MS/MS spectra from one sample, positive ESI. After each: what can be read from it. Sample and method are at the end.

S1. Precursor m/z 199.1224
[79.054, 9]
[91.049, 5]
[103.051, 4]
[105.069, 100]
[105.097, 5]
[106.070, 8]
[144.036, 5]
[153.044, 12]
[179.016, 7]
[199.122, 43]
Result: Composition C11H16N2Na+; not identified further. This ion alone may not settle the call. Confidence 0.95. It comes off at 77 s.
Peak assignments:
  79.054 = C6H7+ loss of C5H9N2Na
  105.069 = C8H9+ loss of C3H7N2Na

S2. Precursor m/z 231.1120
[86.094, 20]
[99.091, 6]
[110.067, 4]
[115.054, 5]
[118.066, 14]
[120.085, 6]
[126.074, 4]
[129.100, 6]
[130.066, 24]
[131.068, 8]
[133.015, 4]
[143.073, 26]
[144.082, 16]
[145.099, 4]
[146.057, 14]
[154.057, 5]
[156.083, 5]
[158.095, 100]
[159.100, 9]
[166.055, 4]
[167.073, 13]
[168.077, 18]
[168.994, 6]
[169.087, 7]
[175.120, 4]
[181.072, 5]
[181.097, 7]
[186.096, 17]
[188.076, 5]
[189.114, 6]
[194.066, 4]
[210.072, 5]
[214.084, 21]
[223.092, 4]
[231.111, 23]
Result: Composition C13H15N2O2+; not identified further. Confidence 0.97. It comes off at 106 s.
Peak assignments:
  99.091 = C5H11N2+ loss of C8H4O2
  115.054 = C9H7+ loss of C4H8N2O2
  118.066 = C8H8N+ loss of C5H7NO2
  130.066 = C9H8N+ loss of C4H7NO2
  145.099 = C11H13+ loss of C2H2N2O2
  158.095 = C11H12N+ loss of C2H3NO2
  175.120 = C11H15N2+ loss of C2O2
  181.097 = C9H13N2O2+ loss of C4H2
  214.084 = C13H12NO2+ loss of NH3
  231.111 = C13H15N2O2+ (precursor)

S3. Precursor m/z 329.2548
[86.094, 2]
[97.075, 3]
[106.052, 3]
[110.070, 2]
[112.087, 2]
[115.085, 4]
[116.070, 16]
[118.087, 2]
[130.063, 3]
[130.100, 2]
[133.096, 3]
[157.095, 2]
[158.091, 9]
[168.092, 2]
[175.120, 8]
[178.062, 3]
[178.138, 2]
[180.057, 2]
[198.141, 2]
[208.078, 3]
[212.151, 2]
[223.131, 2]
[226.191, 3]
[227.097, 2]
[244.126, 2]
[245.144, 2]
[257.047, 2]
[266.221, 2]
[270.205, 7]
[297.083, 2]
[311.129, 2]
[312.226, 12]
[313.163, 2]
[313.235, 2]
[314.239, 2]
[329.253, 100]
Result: Ion C16H33N4O3+, likely [M+H]+ of C16H32N4O3; structure open. Class: Carboxylic acids and derivatives. Confidence 0.97. It comes off at 181 s.
Peak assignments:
  97.075 = C5H9N2+
  110.070 = C5H8N3+
  112.087 = C5H10N3+
  115.085 = C5H11N2O+
  116.070 = C5H10NO2+
  130.063 = C9H8N+ loss of C7H25N3O3
  133.096 = C5H13N2O2+ loss of C11H20N2O
  157.095 = C7H13N2O2+ loss of C9H20N2O
  158.091 = C6H12N3O2+ loss of C10H21NO
  266.221 = C15H28N3O+ loss of CH5NO2
  270.205 = C15H28NO3+ loss of CH5N3
  312.226 = C16H30N3O3+ loss of NH3
  329.253 = C16H33N4O3+ (precursor)
Structure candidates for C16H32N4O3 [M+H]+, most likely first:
  C10:0 N-Acyl Arginine, CCCCCCCCCC(=O)NC(CCCNC(=N)N)C(=O)O (in silico): 0.19
  none of these: 0.81

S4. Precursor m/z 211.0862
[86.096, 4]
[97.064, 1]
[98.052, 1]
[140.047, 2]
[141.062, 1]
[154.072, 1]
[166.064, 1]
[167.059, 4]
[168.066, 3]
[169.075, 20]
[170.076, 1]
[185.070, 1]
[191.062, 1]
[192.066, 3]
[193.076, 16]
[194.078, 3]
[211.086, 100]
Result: C13H10N2O, [M+H]+: 1-acetyl beta carboline or an isomer (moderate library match). CC(=O)c1nccc2c1[nH]c1ccccc12. It comes off at 202 s.
Peak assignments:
  166.064 = C12H8N+ loss of CH3NO
  167.059 = C11H7N2+ loss of C2H4O
  169.075 = C11H9N2+ loss of C2H2O
  185.070 = C11H9N2O+ loss of C2H2
  193.076 = C13H9N2+ loss of H2O
  211.086 = C13H11N2O+ (precursor)

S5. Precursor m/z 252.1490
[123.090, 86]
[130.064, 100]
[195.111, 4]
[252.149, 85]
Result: Ion C16H18N3+, likely [M+H]+ of C16H17N3; structure open. Class: Indoles and derivatives. Confidence 0.98. It comes off at 204 s.
Peak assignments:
  123.090 = C7H11N2+ loss of C9H7N
  130.064 = C9H8N+ loss of C7H10N2
  252.149 = C16H18N3+ (precursor)

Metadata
Organism: Escherichia coli
Mass spectrometer: maXis 4G
Material: culture supernatant
Extract: solid-phase extraction, methanol eluate
Medium: tryptic soy broth
Dataset: AMG Bloom Attack
